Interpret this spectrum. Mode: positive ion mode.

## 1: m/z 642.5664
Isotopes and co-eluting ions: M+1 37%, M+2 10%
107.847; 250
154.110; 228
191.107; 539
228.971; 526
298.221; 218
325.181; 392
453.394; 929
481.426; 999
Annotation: Best ion formula, uncertain: C38H76NO6+. Elutes at 763 s. Collision energy 23.
Peak formulas, by exact mass: m/z 481.426 C30H57O4+; m/z 453.394 C28H53O4+; m/z 191.107 C12H15O2+

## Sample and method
Organism: Homo sapiens
Instrument: Thermo Orbitrap Exploris 240
Strain: HFF-hTERT fibroblasts
Time: 72 hours post infection
Material: cultured fibroblast cells
Treatment: mock infection
Sample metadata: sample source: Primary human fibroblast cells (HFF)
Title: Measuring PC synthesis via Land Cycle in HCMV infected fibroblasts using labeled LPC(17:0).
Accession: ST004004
